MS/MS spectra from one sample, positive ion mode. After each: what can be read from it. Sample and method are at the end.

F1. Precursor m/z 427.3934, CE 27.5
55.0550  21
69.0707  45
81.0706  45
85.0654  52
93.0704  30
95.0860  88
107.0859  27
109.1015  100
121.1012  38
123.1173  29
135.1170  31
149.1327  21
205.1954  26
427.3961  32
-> C30H51O+; most likely C30H50O as [M+H]+. No structure assigned.
Peak formulas, by exact mass: 427.3961 = C30H51O+ (precursor) | 205.1954 = C15H25+ | 149.1327 = C11H17+ | 135.1170 = C10H15+ | 123.1173 = C9H15+ | 121.1012 = C9H13+ | 109.1015 = C8H13+ | 107.0859 = C8H11+ | 95.0860 = C7H11+ | 93.0704 = C7H9+ | 85.0654 = C5H9O+ | 81.0706 = C6H9+ | 69.0707 = C5H9+ | 55.0550 = C4H7+
Candidates for C30H50O [M+H]+, with the chance of each: 0.48 Friedelin, CC1C(=O)CCC2C1(C)CCC1C2(C)CCC2(C)C3CC(C)(C)CCC3(C)CCC12C | 0.08 Germanicol, CC1(C)C=C2C3CCC4C5(C)CCC(O)C(C)(C)C5CCC4(C)C3(C)CCC2(C)CC1 | 0.05 CC1C(=O)CCC2C1(C)CCC1(C)C3(C)CCC4(C)CCC(C)(C)CC4C3CCC21C | 0.03 CC1CC(C)(C)CC2C1CCC1(C)C3CCC4(C)C(C)C(=O)CCC4C3(C)CCC21C | 0.36 something else

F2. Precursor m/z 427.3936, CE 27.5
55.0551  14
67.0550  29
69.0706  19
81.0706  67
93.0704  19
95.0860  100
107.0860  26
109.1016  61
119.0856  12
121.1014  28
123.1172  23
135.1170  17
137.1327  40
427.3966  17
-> C30H51O+; most likely C30H50O as [M+H]+. No structure assigned.
Peak formulas, by exact mass: 427.3966 = C30H51O+ (precursor) | 137.1327 = C10H17+ | 135.1170 = C10H15+ | 123.1172 = C9H15+ | 121.1014 = C9H13+ | 119.0856 = C9H11+ | 109.1016 = C8H13+ | 107.0860 = C8H11+ | 95.0860 = C7H11+ | 93.0704 = C7H9+ | 81.0706 = C6H9+ | 69.0706 = C5H9+ | 67.0550 = C5H7+ | 55.0551 = C4H7+
Candidates for C30H50O [M+H]+, with the chance of each: 0.48 Friedelin, CC1C(=O)CCC2C1(C)CCC1C2(C)CCC2(C)C3CC(C)(C)CCC3(C)CCC12C | 0.08 Germanicol, CC1(C)C=C2C3CCC4C5(C)CCC(O)C(C)(C)C5CCC4(C)C3(C)CCC2(C)CC1 | 0.05 CC1C(=O)CCC2C1(C)CCC1(C)C3(C)CCC4(C)CCC(C)(C)CC4C3CCC21C | 0.03 CC1CC(C)(C)CC2C1CCC1(C)C3CCC4(C)C(C)C(=O)CCC4C3(C)CCC21C | 0.36 something else

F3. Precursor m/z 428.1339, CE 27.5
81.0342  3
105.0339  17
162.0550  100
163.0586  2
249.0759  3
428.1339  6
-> The ion is best explained as C22H22NO8+.
Peak formulas, by exact mass: 428.1339 = C22H22NO8+ (precursor) | 162.0550 = C9H8NO2+ | 105.0339 = C7H5O+

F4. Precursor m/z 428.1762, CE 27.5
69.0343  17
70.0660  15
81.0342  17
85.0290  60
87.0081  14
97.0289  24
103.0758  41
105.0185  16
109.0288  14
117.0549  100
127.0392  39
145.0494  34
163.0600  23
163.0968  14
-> C16H30NO12+; most likely C16H26O12 as [M+NH4]+. No structure assigned.
Peak formulas, by exact mass: 163.0968 = C7H15O4+ | 163.0600 = C6H11O5+ | 145.0494 = C6H9O4+ | 127.0392 = C6H7O3+ | 117.0549 = C5H9O3+ | 109.0288 = C6H5O2+ | 105.0185 = C3H5O4+ | 103.0758 = C5H11O2+ | 97.0289 = C5H5O2+ | 87.0081 = C3H3O3+ | 85.0290 = C4H5O2+ | 81.0342 = C5H5O+ | 69.0343 = C4H5O+

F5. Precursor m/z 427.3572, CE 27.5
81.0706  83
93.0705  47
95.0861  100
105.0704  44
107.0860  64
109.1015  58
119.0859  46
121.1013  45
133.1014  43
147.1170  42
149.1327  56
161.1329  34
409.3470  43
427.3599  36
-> Ion formula C29H47O2+; adduct and structure open.
Peak formulas, by exact mass: 427.3599 = C29H47O2+ (precursor) | 409.3470 = C29H45O+ (H2O lost) | 161.1329 = C12H17+ | 149.1327 = C11H17+ | 147.1170 = C11H15+ | 133.1014 = C10H13+ | 121.1013 = C9H13+ | 119.0859 = C9H11+ | 109.1015 = C8H13+ | 107.0860 = C8H11+ | 105.0704 = C8H9+ | 95.0861 = C7H11+ | 93.0705 = C7H9+ | 81.0706 = C6H9+

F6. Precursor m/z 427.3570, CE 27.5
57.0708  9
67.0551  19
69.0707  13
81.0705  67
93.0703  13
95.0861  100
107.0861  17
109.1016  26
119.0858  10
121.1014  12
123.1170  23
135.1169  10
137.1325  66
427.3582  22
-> Ion formula C29H47O2+; adduct and structure open.
Peak formulas, by exact mass: 427.3582 = C29H47O2+ (precursor) | 137.1325 = C10H17+ | 135.1169 = C10H15+ | 123.1170 = C9H15+ | 121.1014 = C9H13+ | 119.0858 = C9H11+ | 109.1016 = C8H13+ | 107.0861 = C8H11+ | 95.0861 = C7H11+ | 93.0703 = C7H9+ | 81.0705 = C6H9+ | 69.0707 = C5H9+ | 67.0551 = C5H7+ | 57.0708 = C4H9+

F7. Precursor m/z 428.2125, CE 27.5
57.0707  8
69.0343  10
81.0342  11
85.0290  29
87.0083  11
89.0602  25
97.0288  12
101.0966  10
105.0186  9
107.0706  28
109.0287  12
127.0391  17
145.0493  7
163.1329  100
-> C17H34NO11+; most likely C17H30O11 as [M+NH4]+. No structure assigned. Likely class: Organooxygen compounds.
Peak formulas, by exact mass: 163.1329 = C8H19O3+ | 145.0493 = C6H9O4+ | 127.0391 = C6H7O3+ | 109.0287 = C6H5O2+ | 107.0706 = C4H11O3+ | 105.0186 = C3H5O4+ | 101.0966 = C6H13O+ | 97.0288 = C5H5O2+ | 89.0602 = C4H9O2+ | 87.0083 = C3H3O3+ | 85.0290 = C4H5O2+ | 81.0342 = C5H5O+ | 69.0343 = C4H5O+ | 57.0707 = C4H9+
Candidates for C17H30O11 [M+NH4]+, with the chance of each: 0.22 CCCCOCCOCCOC1OC(COC(=O)CC(=O)O)C(O)C(O)C1O (in silico) | 0.78 something else

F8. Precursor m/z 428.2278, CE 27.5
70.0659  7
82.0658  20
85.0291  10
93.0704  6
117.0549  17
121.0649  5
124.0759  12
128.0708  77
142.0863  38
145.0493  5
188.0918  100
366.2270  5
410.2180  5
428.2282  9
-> Formula only (level 4): ion C21H34NO8+; adduct uncertain.
Peak formulas, by exact mass: 428.2282 = C21H34NO8+ (precursor) | 410.2180 = C21H32NO7+ (H2O lost) | 366.2270 = C20H32NO5+ (CH2O3 lost) | 188.0918 = C8H14NO4+ | 145.0493 = C6H9O4+ | 142.0863 = C7H12NO2+ | 128.0708 = C6H10NO2+ | 124.0759 = C7H10NO+ | 121.0649 = C8H9O+ | 117.0549 = C5H9O3+ | 93.0704 = C7H9+ | 85.0291 = C4H5O2+ | 82.0658 = C5H8N+ | 70.0659 = C4H8N+

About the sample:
Species named by the depositors: Citrus trifoliata
Instrument: Q Exactive
Study: Reference metabolome of Citrus trifoliata, several tissues, redundant spectra removed
